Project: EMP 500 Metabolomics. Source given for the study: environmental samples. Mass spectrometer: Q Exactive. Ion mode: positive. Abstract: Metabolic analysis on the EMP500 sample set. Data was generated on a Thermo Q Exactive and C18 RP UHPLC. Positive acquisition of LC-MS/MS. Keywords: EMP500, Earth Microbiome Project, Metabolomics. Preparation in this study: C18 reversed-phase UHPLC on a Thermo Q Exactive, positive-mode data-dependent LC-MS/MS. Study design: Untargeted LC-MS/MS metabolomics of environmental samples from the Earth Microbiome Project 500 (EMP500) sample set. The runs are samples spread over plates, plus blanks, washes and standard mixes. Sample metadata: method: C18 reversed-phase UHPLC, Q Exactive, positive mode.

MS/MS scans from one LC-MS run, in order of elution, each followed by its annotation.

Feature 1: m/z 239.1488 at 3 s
Dominant [>30%]: 89.0598 [C4H9O2+], 133.0859 [C6H13O3+]
Intermediate [5-30%]: 195.1228 [C8H19O5+], 239.1489 [precursor]
Minor [<5%]: 73.0287 [C3H5O2+], 87.0442, 90.0630, 107.0703, 151.0965, 177.1122 [C8H17O4+]
Annotation: The ion is C10H23O6+. Class: Organooxygen compounds. Possibly formed in the source.

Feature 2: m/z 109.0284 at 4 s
Dominant [>30%]: 81.0336 [C5H5O+], 109.0285 [precursor]
Intermediate [5-30%]: 53.0391 [C4H5+], 87.0041
Minor [<5%]: 82.0369
Annotation: The ion is C6H5O2+.
Structure candidates, most likely first: 1,4-benzoquinone, O=C1C=CC(=O)C=C1 as [M+H]+ (0.27); 5-Hydroxymethyl-2-furancarboxaldehyde, O=Cc1ccc(CO)o1 as [M+H-H2O]+ (0.10); 1,2-Benzoquinone, O=C1C=CC=CC1=O as [M+H]+ (0.06); other (0.57)

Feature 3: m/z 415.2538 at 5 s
Dominant [>30%]: 89.0598 [C4H9O2+], 133.0860 [C6H13O3+]
Intermediate [5-30%]: 87.0441 [C4H7O2+], 177.1122 [C8H17O4+]
Minor [<5%]: 73.0287, 107.0704 [C4H11O3+], 371.2273 [C16H35O9+]
Annotation: Formula C18H38O10, ion [M+H]+. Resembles Nonaethylene glycol (OCCOCCOCCOCCOCCOCCOCCOCCOCCO) but not peak for peak; possibly an isomer. Class: Organooxygen compounds.

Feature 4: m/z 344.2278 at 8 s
Dominant [>30%]: 89.0597 [C4H9O2+ (piece *CCOCCO)], 133.0859 [C6H13O3+ (piece *CCOCCOCCO)]
Intermediate [5-30%]: 87.0441 [C4H7O2+], 177.1123 [C8H17O4+ (piece *CCOCCOCCOCCO)], 327.2011 [C14H31O8+]
Minor [<5%]: 105.0335, 107.0699, 134.0890, 163.0747, 221.1381, 239.1489, 283.1741, 328.2036
Annotation: Best structure, with high confidence: heptaethylene glycol, OCCOCCOCCOCCOCCOCCOCCO (C14H30O8, [M+NH4]+). Class: Organooxygen compounds.
Structure candidates for C14H30O8 [M+NH4]+, most likely first: heptaethylene glycol, OCCOCCOCCOCCOCCOCCOCCO (0.96); other (0.04)

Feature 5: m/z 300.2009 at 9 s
Dominant [>30%]: 89.0597 [C4H9O2+ (piece *CCOCCO)], 133.0859 [C6H13O3+ (piece *CCOCCOCCO)], 283.1747 [C12H27O7+]
Intermediate [5-30%]: 87.0441 [C4H7O2+], 177.1122
Minor [<5%]: 195.1227, 239.1484 [C10H23O6+ (piece *OCCOCCOCCOCCOCCO)], 284.1783
Annotation: Best structure, with high confidence: Hexaethylene glycol, OCCOCCOCCOCCOCCOCCO (C12H26O7, [M+NH4]+). Class: Organooxygen compounds.
Structure candidates for C12H26O7 [M+NH4]+, most likely first: Hexaethylene glycol, OCCOCCOCCOCCOCCOCCO (0.95); other (0.05)

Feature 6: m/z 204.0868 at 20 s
Dominant [>30%]: 60.0448 [C2H6NO+], 126.0550 [C6H8NO2+], 138.0550 [C7H8NO2+], 144.0656 [C6H10NO3+]
Intermediate [5-30%]: 70.0654 [C4H8N+], 72.0811 [C4H10N+], 84.0445 [C4H6NO+], 84.0809 [C5H10N+], 85.0285 [C4H5O2+], 86.0965 [C5H12N+], 96.0444 [C5H6NO+], 97.0284 [C5H5O2+], 98.0601 [C5H8NO+], 99.0440 [C5H7O2+], 109.0284 [C6H5O2+], 114.0550 [C5H8NO2+], 116.0706 [C5H10NO2+], 127.0390 [C6H7O3+], 140.0705 [C7H10NO2+], 144.1018, 145.0498 [C6H9O4+], 146.0447 [C5H8NO4+], 158.0813 [C7H12NO3+], 168.0656 [C8H10NO3+], 186.0762 [C8H12NO4+], 186.1125, 204.0862 [precursor]
Minor [<5%]: 68.0498, 87.0441, 102.0549 [C4H8NO2+], 118.0862, 128.0454, 128.0706, 130.0500 [C5H8NO3+], 139.0589, 158.1173
Annotation: The ion is C8H14NO5+. Possibly formed in the source.

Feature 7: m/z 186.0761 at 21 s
Dominant [>30%]: 85.0285 [C4H5O2+], 116.0706 [C5H10NO2+]
Intermediate [5-30%]: 70.0654 [C4H8N+], 84.0445 [C4H6NO+], 84.0809 [C5H10N+], 96.0444 [C5H6NO+], 98.0601 [C5H8NO+], 112.9998, 114.0551 [C5H8NO2+], 126.0550 [C6H8NO2+], 126.0914, 128.0706 [C6H10NO2+], 131.0109, 138.0550 [C7H8NO2+], 140.1070, 144.0657 [C6H10NO3+], 167.1180, 168.0655 [C8H10NO3+], 168.1017, 169.0356, 186.0762 [precursor]
Minor [<5%]: 57.0340, 60.0449, 81.0701, 82.0652, 83.0493, 97.0284, 99.0442, 109.0285, 109.0649 [C7H9O+], 125.0597, 127.0395, 140.0705, 142.0248, 168.1223, 169.0856
Annotation: The ion is C8H12NO4+. Possibly formed in the source.

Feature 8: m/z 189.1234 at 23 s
Dominant [>30%]: 72.0811 [C4H10N+], 86.0965 [C5H12N+], 118.0863 [C5H12NO2+], 130.0499 [C5H8NO3+]
Intermediate [5-30%]: 84.0445 [C4H6NO+], 84.0809 [C5H10N+], 95.0491 [C6H7O+], 100.0757 [C5H10NO+], 101.0233 [C4H5O3+], 101.0597 [C5H9O2+], 102.0550 [C4H8NO2+], 112.0756 [C6H10NO+], 113.0347, 126.0550 [C6H8NO2+], 130.0863 [C6H12NO2+], 142.1228, 143.1178 [C7H15N2O+], 144.1021 [C7H14NO2+], 148.0605, 156.0404, 189.1226 [precursor]
Minor [<5%]: 55.0547 [C4H7+], 69.0702 [C5H9+], 87.0441, 90.0550 [C3H8NO2+], 102.0914, 113.0596, 126.0915, 144.0656, 153.0910, 154.1226, 157.0448, 170.1176, 172.0607, 172.0972 [C8H14NO3+], 172.1333
Annotation: C8H17N2O3+; most likely C8H16N2O3 as [M+H]+. No structure assigned. Class: Carboxylic acids and derivatives.
Structure candidates for C8H16N2O3 [M+H]+, most likely first: Ala-Val, CC(N)C(=O)NC(C(=O)O)C(C)C (0.14); 2-(3-aminopropanoylamino)-3-methylbutanoic acid, CC(C)C(NC(=O)CCN)C(=O)O (0.04); other (0.82)

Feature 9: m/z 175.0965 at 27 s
Dominant [>30%]: 87.0441 [C4H7O2+]
Intermediate [5-30%]: 59.0496 [C3H7O+], 69.0338 [C4H5O+], 69.0702 [C5H9+], 97.0648 [C6H9O+], 101.0598 [C5H9O2+], 111.0804 [C7H11O+], 115.0754 [C6H11O2+], 125.0026, 129.0547 [C6H9O3+], 133.9268, 139.0753 [C8H11O2+], 146.0811, 148.0970, 151.9376, 157.0862 [C8H13O3+]
Minor [<5%]: 55.0183, 55.0547, 56.9652, 57.0340, 71.0494 [C4H7O+], 72.0811, 83.0493, 83.0858 [C6H11+], 86.0601, 92.9002, 93.0698 [C7H9+], 97.0286, 99.0439 [C5H7O2+], 104.0705, 127.0753, 128.0705, 128.1068, 129.0910 [C7H13O2+], 156.1020, 158.0809
Annotation: C8H15O4+; most likely C8H14O4 as [M+H]+. No structure assigned.

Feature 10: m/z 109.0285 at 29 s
Dominant [>30%]: 81.0337 [C5H5O+], 109.0285 [precursor]
Intermediate [5-30%]: 53.0391 [C4H5+], 87.0041
Minor [<5%]: 82.0369
Annotation: The ion is C6H5O2+.

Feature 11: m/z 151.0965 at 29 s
Dominant [>30%]: 89.0598 [C4H9O2+]
Intermediate [5-30%]: 56.9653, 59.0496 [C3H7O+], 86.0601, 105.0699, 122.0191, 123.0444, 123.0804, 128.0191, 132.0656, 134.0964
Minor [<5%]: 57.0341, 67.0546, 72.0811, 79.0544, 81.0335 [C5H5O+], 81.0701, 87.0442, 90.0632, 92.9004, 95.0492, 95.0857, 100.0244, 104.0706, 105.0036, 106.0652, 107.0703, 108.0809, 109.0289, 109.0650, 110.0127, 118.0350, 119.0179, 124.0761, 128.9865, 151.0963 [precursor]
Annotation: C6H15O4+; most likely C6H14O4 as [M+H]+. No structure assigned.
Structure candidates for C6H14O4 [M+H]+, most likely first: Triethylene glycol, OCCOCCOCCO (0.47); other (0.53)

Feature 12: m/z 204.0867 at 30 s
Dominant [>30%]: 60.0448 [C2H6NO+], 86.0965 [C5H12N+], 204.0865 [precursor]
Intermediate [5-30%]: 84.0445 [C4H6NO+], 85.0284 [C4H5O2+], 96.0443 [C5H6NO+], 97.0284 [C5H5O2+], 114.0549 [C5H8NO2+], 126.0549 [C6H8NO2+], 132.1018 [C6H14NO2+], 138.0548 [C7H8NO2+], 157.1331, 158.1175, 168.0653 [C8H10NO3+]
Minor [<5%]: 68.0498 [C4H6N+], 72.0810, 87.0998, 98.0602, 99.0440 [C5H7O2+], 110.0600 [C6H8NO+], 117.0546, 127.0387, 133.1053, 144.0655 [C6H10NO3+], 145.0495, 156.0652, 186.0759, 186.1485
Annotation: The ion is C8H14NO5+.
